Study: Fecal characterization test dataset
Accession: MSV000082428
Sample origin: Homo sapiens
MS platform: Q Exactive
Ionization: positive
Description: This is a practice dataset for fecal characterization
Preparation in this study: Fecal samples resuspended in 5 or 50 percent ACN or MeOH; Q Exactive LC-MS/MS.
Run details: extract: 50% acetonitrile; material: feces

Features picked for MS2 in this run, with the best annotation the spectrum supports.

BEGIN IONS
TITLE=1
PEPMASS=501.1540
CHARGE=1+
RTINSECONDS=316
70.065 5
107.049 100 C7H7O+
123.044 8 C7H7O2+
151.039 9 C8H7O3+
165.019 8 C8H5O4+
177.018 8 C9H5O4+
183.029 10 C8H7O5+
191.034 5 C10H7O4+
195.029 37 C9H7O5+
243.064 3
245.080 5 C14H13O4+
255.065 6 C15H11O4+
259.060 7 C14H11O5+
267.065 3
271.060 11 C15H11O5+
283.060 3
289.070 8 C15H13O6+
301.069 9
313.070 21 C17H13O6+
349.109 5
395.111 18 C22H19O7+
407.112 22 C23H19O7+ (loss of C6H6O)
END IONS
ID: C29H25O8+; most likely C29H24O8 as [M+H]+. No structure assigned. Class: Diarylheptanoids.
Possible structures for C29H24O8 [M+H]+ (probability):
- 0.14 gericudranin D, O=C1c2c(O)c(Cc3ccc(O)cc3)c(O)c(Cc3ccc(O)cc3)c2OC(c2ccc(O)cc2)C1O
- 0.86 something else

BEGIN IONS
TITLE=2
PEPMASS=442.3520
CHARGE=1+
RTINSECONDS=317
55.055 4
60.081 16 C3H10N+
67.055 2
69.070 7 C5H9+
81.070 4 C6H9+
83.086 5 C6H11+
85.029 100 C4H5O2+
95.086 5 C7H11+
97.101 5 C7H13+
109.101 3
121.101 3
135.117 2
144.102 5 C7H14NO2+
442.354 41 precursor
END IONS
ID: Level 3: CAR 18:1;O | C25H47NO5 | [M+H]+. The places of the oxygens and of any double bond are not determined.

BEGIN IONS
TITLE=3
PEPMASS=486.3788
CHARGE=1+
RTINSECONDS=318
60.081 13 C3H10N+
69.070 4 C5H9+
81.070 12 C6H9+
85.029 100 C4H5O2+
93.070 5 C7H9+
95.085 16 C7H11+
107.086 5 C8H11+
109.101 11 C8H13+
121.101 5 C9H13+
123.116 5 C9H15+
128.018 3
135.117 6 C10H15+
144.102 10 C7H14NO2+
145.049 4
145.101 5 C11H13+
149.096 4
151.075 11 C9H11O2+
159.117 6 C12H15+
175.148 5 C13H19+
191.106 4
463.213 4
486.380 48 precursor
END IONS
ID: Fragments are those of a acylcarnitine. Mass fits CAR 20:1;O2, C27H51NO6, as [M+H]+.

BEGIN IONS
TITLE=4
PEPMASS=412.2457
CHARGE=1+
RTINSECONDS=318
57.070 9 C4H9+
62.060 21 C2H8NO+
69.070 3
71.086 11 C5H11+
81.070 11 C6H9+
85.028 9 C4H5O2+
85.101 6 C6H13+
93.070 6 C7H9+
95.086 16 C7H11+
107.086 7 C8H11+
109.101 8 C8H13+
121.101 5 C9H13+
123.117 6 C9H15+
133.101 5 C10H13+
135.117 6 C10H15+
147.117 3
155.010 6 C3H8O5P+
159.117 5 C12H15+
189.164 5 C14H21+
240.233 10 C15H30NO+
271.227 100 C16H31O3+
272.231 10
END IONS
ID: Lipid: LPE 13:0 (C18H38NO7P, [M+H]+).

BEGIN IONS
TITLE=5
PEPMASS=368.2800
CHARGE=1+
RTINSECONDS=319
60.081 13 C3H10N+
67.055 3
69.070 4
81.070 6 C6H9+
83.086 3
85.029 100 C4H5O2+
95.086 4 C7H11+
97.101 3
107.086 3
109.101 5 C8H13+
119.086 3
123.117 3
133.101 4 C10H13+
144.102 4
147.117 3
189.164 5 C14H21+
368.280 36 precursor
END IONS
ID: CAR 14:2, C21H37NO4, [M+H]+; acylcarnitine by its class-specific fragments.

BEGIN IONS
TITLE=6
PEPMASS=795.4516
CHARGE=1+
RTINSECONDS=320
85.029 32 C4H5O2+
91.039 24 C3H7O3+
95.085 36 C7H11+
97.029 20 C5H5O2+
107.086 17 C8H11+
109.101 24 C8H13+
127.039 21 C6H7O3+
135.117 22 C10H15+
141.018 100 C6H5O4+
145.050 18 C6H9O4+
149.133 33 C11H17+
159.029 22 C6H7O5+
161.132 19 C12H17+
163.060 22 C6H11O5+
175.148 25 C13H19+
177.164 21 C13H21+
201.164 28 C15H21+
215.179 29 C16H23+
219.174 24
245.189 29
421.346 54
439.356 76 C30H47O2+
END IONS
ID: C42H66O14, [M+H]+: Olean-12-en-28-oic acid, 3-[(3-O-beta-D-glucopyranosyl-beta-D-glucopyranuronosyl)oxy]-, (3beta)- or an isomer (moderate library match). CC1(C)CCC2(C(=O)O)CCC3(C)C(=CCC4C5(C)CCC(OC6OC(C(=O)O)C(O)C(OC7OC(CO)C(O)C(O)C7O)C6O)C(C)(C)C5CCC43C)C2C1 Could also be Wedelin (CC1(C)CCC2(C(=O)OC3OC(CO)C(O)C(O)C3O)CCC3(C)C(=CCC4C5(C)CCC(OC6OC(C(=O)O)C(O)C(O)C6O)C(C)(C)C5CCC43C)C2C1). Belongs to Lipids and lipid-like molecules / Prenol lipids.

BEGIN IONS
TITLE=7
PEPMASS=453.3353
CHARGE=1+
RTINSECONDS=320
81.070 41 C6H9+
95.086 86 C7H11+
107.086 59 C8H11+
109.101 100 C8H13+
119.086 45 C9H11+
121.101 63 C9H13+
133.101 44 C10H13+
135.117 45 C10H15+
145.101 33 C11H13+
147.117 45 C11H15+
149.133 33 C11H17+
159.117 51 C12H15+
161.133 51 C12H17+
171.117 31 C13H15+
173.132 41 C13H17+
175.148 46 C13H19+
187.148 41 C14H19+
189.164 36 C14H21+
201.164 42 C15H21+
203.179 56 C15H23+
215.180 37 C16H23+
453.337 97 precursor
END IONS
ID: Precursor ion composition C30H45O3+; no structure assigned.

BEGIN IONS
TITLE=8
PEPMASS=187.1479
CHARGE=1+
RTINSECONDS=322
55.055 2
67.055 3 C5H7+
79.055 2
81.070 7 C6H9+
84.045 2
88.022 10
91.055 4 C7H7+ (loss of C7H12)
93.070 4 C7H9+ (loss of C7H10)
105.070 9 C8H9+ (loss of C6H10)
107.086 2 C8H11+ (loss of C6H8)
109.101 5 C8H13+ (loss of C6H6)
117.070 9 C9H9+ (loss of C5H10)
119.086 6 C9H11+ (loss of C5H8)
122.964 2
131.086 24 C10H11+ (loss of C4H8)
133.101 3 C10H13+ (loss of C4H6)
143.085 3 C11H11+ (loss of C3H8)
145.101 50 C11H13+ (loss of C3H6)
146.060 11
159.117 19 C12H15+ (loss of C2H4)
172.125 3
187.148 100 precursor
END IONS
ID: The ion is C14H19+.

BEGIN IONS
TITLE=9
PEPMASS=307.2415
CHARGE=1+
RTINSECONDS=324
67.054 6 C5H7+
81.070 10 C6H9+
93.070 6 C7H9+
95.085 12 C7H11+
105.070 7 C8H9+
107.085 6 C8H11+
109.101 7 C8H13+
111.080 4
119.085 7 C9H11+
121.101 6 C9H13+
123.116 3 C9H15+
131.085 5 C10H11+
135.117 2 C10H15+
145.101 5 C11H13+
149.132 3 C11H17+
159.116 11 C12H15+
211.148 3 C16H19+ (loss of C7H12)
213.164 5 C16H21+ (loss of C7H10)
251.179 7 C19H23+ (loss of C4H8)
265.194 7 C20H25+ (loss of C3H6)
275.201 4
307.242 100 precursor
END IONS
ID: The ion is C23H31+. This ion alone may not settle the call.

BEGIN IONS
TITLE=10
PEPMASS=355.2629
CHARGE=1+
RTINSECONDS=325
81.070 7 C6H9+
95.086 7 C7H11+
107.086 7 C8H11+
109.101 7 C8H13+
121.101 5 C9H13+
145.101 62 C11H13+
147.117 8 C11H15+
149.132 26 C11H17+
159.117 8 C12H15+
161.132 6 C12H17+
163.148 5 C12H19+
199.148 12 C15H19+
201.164 6 C15H21+
213.164 8 C16H21+
215.180 6 C16H23+
227.179 6 C17H23+
245.154 6 C16H21O2+
259.169 4 C17H23O2+ (loss of C7H12)
309.257 100 C23H33+ (loss of CH2O2)
310.261 11
337.252 12 C24H33O+ (loss of H2O)
355.263 65 precursor
END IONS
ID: The ion is C24H35O2+. Class: Steroids and steroid derivatives.

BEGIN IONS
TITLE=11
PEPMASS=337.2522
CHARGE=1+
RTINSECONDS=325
81.070 9 C6H9+
95.086 13 C7H11+
107.086 11 C8H11+
119.085 9 C9H11+
131.085 8 C10H11+
143.086 10 C11H11+
145.101 18 C11H13+
159.117 9 C12H15+
171.117 9 C13H15+
183.117 8 C14H15+
199.148 11 C15H19+
209.133 26 C16H17+
211.148 9 C16H19+
225.164 10 C17H21+
227.143 21 C16H19O+
237.164 11 C18H21+
255.174 21 C18H23O+ (loss of C6H10)
281.191 8 C20H25O+ (loss of C4H8)
293.226 9 C22H29+ (loss of C2H4O)
309.257 21 C23H33+ (loss of CO)
319.242 38 C24H31+ (loss of H2O)
337.253 100 precursor
END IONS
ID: The ion is C24H33O+.

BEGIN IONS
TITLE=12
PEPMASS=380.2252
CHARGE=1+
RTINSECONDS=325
69.070 18 C5H9+
75.027 90 C3H7S+
79.054 4
81.070 8 C6H9+
92.053 23 C3H10NS+
95.085 10 C7H11+
109.101 9 C8H13+
111.117 11 C8H15+
139.112 14 C9H15O+
151.075 100 C9H11O2+
177.091 14 C11H13O2+
191.107 57 C12H15O2+
194.154 8 C12H20NO+
203.107 4 C13H15O2+
230.136 4
230.157 67 C12H24NOS+
231.161 4
242.157 10 C13H24NOS+
271.168 14 C18H23O2+
289.179 4 C18H25O3+ (loss of C3H9NS)
332.222 4 C20H30NO3+ (loss of CH4S)
380.220 13
END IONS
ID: C21H34NO3S+; most likely C21H33NO3S as [M+H]+. No structure assigned. Class: Benzopyrans.
Possible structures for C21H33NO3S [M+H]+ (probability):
- 0.21 CSCCNC(=O)C(C)CCCC1(C)CCc2cc(O)c(C)c(C)c2O1 (in silico)
- 0.79 something else

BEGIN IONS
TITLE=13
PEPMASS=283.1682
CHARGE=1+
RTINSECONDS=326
69.070 6 C5H9+
81.070 5 C6H9+
91.054 2 C7H7+
93.070 2 C7H9+
95.085 2 C7H11+
97.065 2 C6H9O+
105.070 10 C8H9+
107.086 3 C8H11+
109.101 3 C8H13+
119.085 15 C9H11+
121.065 6 C8H9O+
121.101 31 C9H13+
133.064 2 C9H9O+
133.101 17 C10H13+
145.101 2 C11H13+
147.117 35 C11H15+
148.120 2
157.102 5 C12H13+
170.060 2
175.112 23 C12H15O+
195.118 2 C15H15+ (loss of C4H8O2)
283.169 100 precursor
END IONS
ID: The ion is C19H23O2+.

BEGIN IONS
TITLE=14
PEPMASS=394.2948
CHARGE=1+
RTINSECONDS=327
67.055 7 C5H7+
81.070 6 C6H9+
95.086 15 C7H11+
107.086 13 C8H11+
109.101 15 C8H13+
119.085 7 C9H11+
135.117 6 C10H15+
145.101 11 C11H13+
159.116 7 C12H15+
161.133 7 C12H17+
162.055 15 C9H8NO2+
173.132 7 C13H17+
179.034 16 C9H7O4+
197.044 19
199.148 7 C15H19+
243.149 16
244.153 6
295.242 13 C22H31+ (loss of CH9NO4)
299.138 6
323.237 33 C23H31O+ (loss of H9NO3)
341.248 100 C23H33O2+ (loss of 2 H2O + NH3)
359.258 51 C23H35O3+ (loss of H2O + NH3)
END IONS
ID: C23H40NO4+; most likely C23H36O4 as [M+NH4]+. No structure assigned. Class: Steroids and steroid derivatives.
Possible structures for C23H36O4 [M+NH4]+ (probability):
- 0.09 Nor-3k, 7a-COOH, CC(CC(=O)O)C1CCC2C3C(O)CC4CC(=O)CCC4(C)C3CCC12C
- 0.08 CC(CC(=O)O)C1CCC2C3CC(O)C4CC(=O)CCC4(C)C3CCC12C
- 0.83 something else

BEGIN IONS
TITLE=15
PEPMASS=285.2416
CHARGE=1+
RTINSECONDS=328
55.055 7 C4H7+
57.034 25 C3H5O+
57.070 77 C4H9+
67.055 13 C5H7+
69.070 21 C5H9+
71.086 57 C5H11+
81.070 28 C6H9+
83.086 15 C6H11+
85.101 37 C6H13+
89.060 10
95.086 47 C7H11+
97.101 10 C7H13+
103.075 6 C5H11O2+
109.101 20 C8H13+
111.117 9 C8H15+
114.128 8
123.117 12 C9H15+
137.132 3
183.029 6
211.206 9 C14H27O+ (loss of C3H6O2)
229.216 11 C14H29O2+ (loss of C3H4O)
285.243 100 precursor
END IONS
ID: The ion is C17H33O3+. Class: Glycerolipids.

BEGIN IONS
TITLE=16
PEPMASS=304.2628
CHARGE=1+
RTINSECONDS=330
55.055 4 C4H7+
67.055 9 C5H7+
69.070 7 C5H9+
79.054 4 C6H7+
81.070 13 C6H9+
83.086 4 C6H11+
91.054 4 C7H7+
93.070 5 C7H9+
95.049 6 C6H7O+
95.086 13 C7H11+
98.060 9 C5H8NO+
105.070 5 C8H9+
107.086 6 C8H11+
109.065 8 C7H9O+
109.101 7 C8H13+
119.086 6 C9H11+
121.101 6 C9H13+
123.117 4 C9H15+
133.101 6 C10H13+
145.101 4 C11H13+
147.117 4 C11H15+
304.263 100 precursor
END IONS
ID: Best ion formula, uncertain: C20H34NO+.

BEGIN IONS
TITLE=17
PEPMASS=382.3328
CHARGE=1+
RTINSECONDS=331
55.055 3 C4H7+
60.081 4 C3H10N+
67.055 15 C5H7+
69.070 4 C5H9+
81.070 19 C6H9+
85.028 4 C4H5O2+
93.070 4 C7H9+
95.085 16 C7H11+
102.091 48 C5H12NO+
104.107 38 C5H14NO+
105.070 2 C8H9+
107.085 3 C8H11+
109.101 4 C8H13+
121.101 3 C9H13+
131.087 2
135.117 3 C10H15+
145.101 2 C11H13+
149.132 4 C11H17+
159.116 3 C12H15+
161.133 4 C12H17+
363.306 3
382.332 100 precursor
END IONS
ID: The ion is C23H44NO3+. Class: Fatty Acyls.

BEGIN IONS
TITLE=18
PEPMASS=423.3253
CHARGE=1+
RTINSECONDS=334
81.070 10 C6H9+
93.070 7 C7H9+
95.086 24 C7H11+
107.085 12 C8H11+
109.101 19 C8H13+
119.086 11 C9H11+
121.101 13 C9H13+
123.117 7 C9H15+
133.101 12 C10H13+
135.117 10 C10H15+
145.101 7 C11H13+
147.117 11 C11H15+
149.096 100 C10H13O+
149.132 7 C11H17+
159.117 11 C12H15+
161.132 11 C12H17+
177.164 6 C13H21+
187.148 6 C14H19+
189.127 45 C13H17O+
189.163 9 C14H21+
201.164 17 C15H21+
203.180 12 C15H23+
END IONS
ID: The ion is C29H43O2+. Class: Prenol lipids.

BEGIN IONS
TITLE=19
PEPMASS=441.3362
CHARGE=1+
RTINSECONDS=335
67.054 4
69.070 5 C5H9+
81.070 10 C6H9+
85.028 21 C4H5O2+
93.070 4 C7H9+
95.086 16 C7H11+
105.070 4 C8H9+
107.085 7 C8H11+
109.101 11 C8H13+
119.085 4
121.101 7 C9H13+
133.101 6 C10H13+
135.116 5 C10H15+
149.096 100 C10H13O+
149.132 5 C11H17+
150.099 4
151.075 5 C9H11O2+
159.117 5 C12H15+
165.091 6 C10H13O2+
177.163 4
189.127 8 C13H17O+
441.337 8 precursor
END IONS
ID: The ion is C29H45O3+. Class: Prenol lipids.

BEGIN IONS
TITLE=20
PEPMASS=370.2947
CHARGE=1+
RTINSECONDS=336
60.081 13 C3H10N+
81.070 2
85.028 100 C4H5O2+
86.032 2
95.085 2
121.101 2
135.116 2
144.102 3
147.117 3
191.179 2
209.190 2
311.222 3
325.252 3
353.249 3
370.295 36 precursor
END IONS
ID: CAR 14:1, C21H39NO4, [M+H]+; acylcarnitine by its class-specific fragments.

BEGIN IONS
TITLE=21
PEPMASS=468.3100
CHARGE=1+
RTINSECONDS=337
60.081 6 C3H10N+
86.096 21 C5H12N+
104.107 93 C5H14NO+
125.000 7 C2H6O4P+
184.073 100 C5H15NO4P+
285.242 3 C17H33O3+
355.263 3
450.297 5 C22H45NO6P+ (loss of H2O)
468.308 10 precursor
END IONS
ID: LPC 14:0, C22H47NO7P, [M]+ (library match). The spectrum gives chain length, not branching or attachment site. (lysophosphatidylcholine)

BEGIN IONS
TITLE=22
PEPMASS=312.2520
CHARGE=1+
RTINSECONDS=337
55.055 12 C4H7+
67.055 15 C5H7+
69.070 13 C5H9+
79.054 12 C6H7+
81.070 27 C6H9+
83.086 14 C6H11+
93.070 15 C7H9+
95.086 26 C7H11+
97.101 13 C7H13+
99.080 11 C6H11O+
107.085 13 C8H11+
109.101 11 C8H13+
119.085 10 C9H11+
121.101 12 C9H13+
125.096 16 C8H13O+
133.101 10 C10H13+
135.117 10 C10H15+
274.216 10
277.216 16 C18H29O2+ (loss of H2O + NH3)
292.226 21
294.242 100 C18H32NO2+ (loss of H2O)
312.253 33 precursor
END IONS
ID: The ion is C18H34NO3+.

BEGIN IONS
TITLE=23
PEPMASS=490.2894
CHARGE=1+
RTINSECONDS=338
86.096 16 C5H12N+
104.107 100 C5H14NO+
105.110 2
146.982 17 C2H5NaO4P+
285.242 11 C17H33O3+
431.217 38 C19H37NaO7P+ (loss of C3H9N)
432.221 2
490.290 7 precursor
END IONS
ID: C22H46NO7P, seen as [M+Na]+: LPC 14:0. (lysophosphatidylcholine)

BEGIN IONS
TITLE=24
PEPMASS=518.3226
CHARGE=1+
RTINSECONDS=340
69.070 2
79.893 2
86.096 14 C5H12N+
95.086 4 C7H11+
104.107 3
125.000 4 C2H6O4P+
126.897 3
135.116 2
184.073 100 C5H15NO4P+
299.186 3
END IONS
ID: Lipid: LPC 18:3 (C26H48NO7P, [M+H]+).

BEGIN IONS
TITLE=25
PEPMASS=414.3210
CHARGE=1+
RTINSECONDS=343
55.055 6 C4H7+
60.081 20 C3H10N+
67.055 15 C5H7+
69.070 18 C5H9+
81.070 37 C6H9+
83.086 16 C6H11+
85.028 16 C4H5O2+
95.085 69 C7H11+
97.101 26 C7H13+
109.101 37 C8H13+
111.117 20 C8H15+
123.117 26 C9H15+
137.132 13 C10H17+
144.102 7 C7H14NO2+
145.049 4 C6H9O4+
145.061 4
161.132 4 C12H17+
165.091 7 C10H13O2+
193.195 14 C14H25+
211.205 20 C14H27O+
355.250 4
414.321 100 precursor
END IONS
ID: The ion is C23H44NO5+.
